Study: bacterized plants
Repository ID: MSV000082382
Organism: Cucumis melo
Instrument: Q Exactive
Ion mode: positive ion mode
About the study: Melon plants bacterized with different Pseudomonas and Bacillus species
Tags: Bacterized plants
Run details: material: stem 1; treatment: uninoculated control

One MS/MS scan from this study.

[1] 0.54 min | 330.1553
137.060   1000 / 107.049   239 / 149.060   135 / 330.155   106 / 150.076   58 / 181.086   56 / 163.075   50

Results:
1 (330.1553): Formula only (level 4): ion C15H24NO7+; adduct uncertain.
Peaks: 107.049: C7H7O+; 137.060: C8H9O2+; 149.060: C9H9O2+; 150.076: C5H12NO4+; 163.075: C10H11O2+; 181.086: C10H13O3+; 330.155: C15H24NO7+ precursor
